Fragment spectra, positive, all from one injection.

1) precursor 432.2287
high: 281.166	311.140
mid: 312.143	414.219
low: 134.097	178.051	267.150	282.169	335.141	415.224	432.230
Tentative composition C26H30N3O3+. Elutes at 596 s.
Peak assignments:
- 134.097 C9H12N+
- 281.166 C18H21N2O+
- 311.140 C18H19N2O3+
- 414.219 C26H28N3O2+ (H2O lost)
- 432.230 C26H30N3O3+ precursor

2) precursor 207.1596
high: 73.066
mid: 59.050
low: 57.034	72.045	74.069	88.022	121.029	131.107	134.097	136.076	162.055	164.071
Ion C10H23O4+, likely [M+H]+ of C10H22O4; structure open. Elutes at 532 s.
Chance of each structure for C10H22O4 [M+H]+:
- COCC(C)OCC(C)OCC(C)O: 0.37
- 2-[2-(2-methoxypropoxy)propoxy]propan-1-ol, COC(C)COC(C)COC(C)CO: 0.07
- 1-[2-(2-methoxypropoxy)propoxy]propan-2-ol, COC(C)COC(C)COCC(C)O: 0.05
- other: 0.51
Peak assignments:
- 59.050 C3H7O+
- 73.066 C4H9O+

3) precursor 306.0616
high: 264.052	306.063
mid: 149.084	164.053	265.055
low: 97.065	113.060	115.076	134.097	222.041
Level 4: C14H11NO7 | [M+H]+. Elutes at 597 s.
Peak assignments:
- 264.052 C12H10NO6+ (C2H2O lost)
- 306.063 C14H12NO7+ precursor

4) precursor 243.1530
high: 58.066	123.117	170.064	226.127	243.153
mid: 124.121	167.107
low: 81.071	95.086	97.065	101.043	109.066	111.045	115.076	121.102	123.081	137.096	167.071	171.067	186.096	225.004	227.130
Ion C12H23N2OS+, likely [M+H]+ of C12H22N2OS; structure open. Elutes at 539 s.
Peak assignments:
- 58.066 C3H8N+
- 81.071 C6H9+
- 123.117 C9H15+
- 170.064 C8H12NOS+ (C4H11N lost)
- 226.127 C12H20NOS+ (NH3 lost)
- 243.153 C12H23N2OS+ precursor

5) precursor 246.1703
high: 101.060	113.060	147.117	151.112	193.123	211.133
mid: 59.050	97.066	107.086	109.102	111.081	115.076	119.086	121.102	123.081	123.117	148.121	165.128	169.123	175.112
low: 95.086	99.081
Ion formula C12H24NO4+; adduct and structure open. Elutes at 564 s.
Peak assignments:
- 59.050 C3H7O+
- 95.086 C7H11+
- 97.066 C6H9O+
- 99.081 C6H11O+
- 101.060 C5H9O2+
- 107.086 C8H11+
- 109.102 C8H13+
- 111.081 C7H11O+
- 113.060 C6H9O2+
- 115.076 C6H11O2+
- 119.086 C9H11+
- 121.102 C9H13+
- 123.081 C8H11O+
- 123.117 C9H15+
- 147.117 C11H15+ (CH9NO4 lost)
- 151.112 C10H15O+ (C2H9NO3 lost)
- 165.128 C11H17O+ (CH7NO3 lost)
- 169.123 C10H17O2+ (C2H7NO2 lost)
- 175.112 C12H15O+ (H9NO3 lost)
- 193.123 C12H17O2+ (2 H2O + NH3 lost)
- 211.133 C12H19O3+ (H2O + NH3 lost)

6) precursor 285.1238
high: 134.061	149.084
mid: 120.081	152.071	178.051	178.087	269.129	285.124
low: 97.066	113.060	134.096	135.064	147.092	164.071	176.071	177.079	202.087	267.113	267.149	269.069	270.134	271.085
Ion C16H17N2O3+, likely [M+H]+ of C16H16N2O3; structure open. Elutes at 619 s.
Chance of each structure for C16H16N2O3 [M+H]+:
- [2-(methylamino)benzoyl] 2-(methylamino)benzoate, CNc1ccccc1C(=O)OC(=O)c1ccccc1NC: 0.16
- other: 0.84
Peak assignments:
- 120.081 C8H10N+
- 134.061 C8H8NO+
- 149.084 C9H11NO+•
- 152.071 C8H10NO2+
- 178.051 C9H8NO3+
- 178.087 C10H12NO2+
- 285.124 C16H17N2O3+ precursor

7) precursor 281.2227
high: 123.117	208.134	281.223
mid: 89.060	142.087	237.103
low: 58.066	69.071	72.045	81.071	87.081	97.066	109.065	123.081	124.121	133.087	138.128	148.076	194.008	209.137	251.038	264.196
Ion formula C16H29N2O2+; adduct and structure open. Elutes at 535 s.
Chance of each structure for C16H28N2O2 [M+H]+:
- CC(C)C1CC(=O)N(C2CC(C)(C)NC(C)(C)C2)C1=O: 0.13
- CCCC1CC(=O)N(C2CC(C)(C)NC(C)(C)C2)C1=O: 0.08
- other: 0.79
Peak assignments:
- 72.045 C3H6NO+
- 97.066 C6H9O+
- 123.117 C9H15+
- 142.087 C7H12NO2+
- 208.134 C12H18NO2+ (C4H11N lost)
- 281.223 C16H29N2O2+ precursor

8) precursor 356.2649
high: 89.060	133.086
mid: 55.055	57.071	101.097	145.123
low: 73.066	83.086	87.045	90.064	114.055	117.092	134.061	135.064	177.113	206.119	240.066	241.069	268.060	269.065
Ion C16H38NO7+, likely [M+NH4]+ of C16H34O7; structure open. Likely class: Organooxygen compounds. Elutes at 688 s.
Chance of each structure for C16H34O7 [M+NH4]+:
- CCCCOCCOCCOCCOCCOCCOCCO: 0.54
- other: 0.46
Peak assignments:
- 55.055 C4H7+
- 57.071 C4H9+
- 73.066 C4H9O+
- 83.086 C6H11+
- 89.060 C4H9O2+
- 101.097 C6H13O+
- 133.086 C6H13O3+
- 145.123 C8H17O2+
- 177.113 C8H17O4+

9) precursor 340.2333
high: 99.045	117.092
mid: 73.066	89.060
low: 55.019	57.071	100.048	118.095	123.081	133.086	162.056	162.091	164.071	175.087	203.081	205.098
Ion C15H34NO7+, likely [M+NH4]+ of C15H30O7; structure open. Elutes at 699 s.
Chance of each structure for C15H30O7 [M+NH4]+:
- CCOCCOCCOCCC(=O)OCCOCCOCC (in silico): 0.13
- CCOCCOCCOCCOCCOCCC(=O)OCC: 0.10
- CCOCCOCCOCCOCCOCCOCC1CO1: 0.10
- other: 0.67
Peak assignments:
- 73.066 C4H9O+
- 89.060 C4H9O2+
- 99.045 C5H7O2+
- 117.092 C6H13O2+

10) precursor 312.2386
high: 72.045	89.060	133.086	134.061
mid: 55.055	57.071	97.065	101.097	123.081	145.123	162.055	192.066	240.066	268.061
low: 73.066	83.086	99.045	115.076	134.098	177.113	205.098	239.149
Ion formula C14H34NO6+; adduct and structure open. Likely class: Organooxygen compounds. Elutes at 705 s.
Peak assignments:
- 55.055 C4H7+
- 57.071 C4H9+
- 83.086 C6H11+
- 89.060 C4H9O2+
- 97.065 C6H9O+
- 101.097 C6H13O+
- 115.076 C6H11O2+
- 123.081 C8H11O+
- 133.086 C6H13O3+
- 145.123 C8H17O2+

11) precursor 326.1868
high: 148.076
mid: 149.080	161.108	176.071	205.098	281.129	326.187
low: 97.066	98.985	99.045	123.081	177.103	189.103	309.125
Ion C19H24N3O2+, likely [M+H]+ of C19H23N3O2; structure open. Elutes at 712 s.
Peak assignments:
- 148.076 C9H10NO+
- 161.108 C10H13N2+
- 176.071 C10H10NO2+
- 205.098 C11H13N2O2+
- 281.129 C17H17N2O2+ (C2H7N lost)
- 326.187 C19H24N3O2+ precursor

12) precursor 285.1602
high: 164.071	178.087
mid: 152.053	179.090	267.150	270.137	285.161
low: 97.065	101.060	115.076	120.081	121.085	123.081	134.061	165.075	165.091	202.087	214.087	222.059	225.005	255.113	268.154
Ion C17H21N2O2+, likely [M+H]+ of C17H20N2O2; structure open. Elutes at 558 s.
Peak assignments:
- 164.071 C9H10NO2+
- 178.087 C10H12NO2+
- 267.150 C17H19N2O+ (H2O lost)
- 285.161 C17H21N2O2+ precursor

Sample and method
Source given for the study: environmental samples
Method: hydroxyl derivatization
Dataset: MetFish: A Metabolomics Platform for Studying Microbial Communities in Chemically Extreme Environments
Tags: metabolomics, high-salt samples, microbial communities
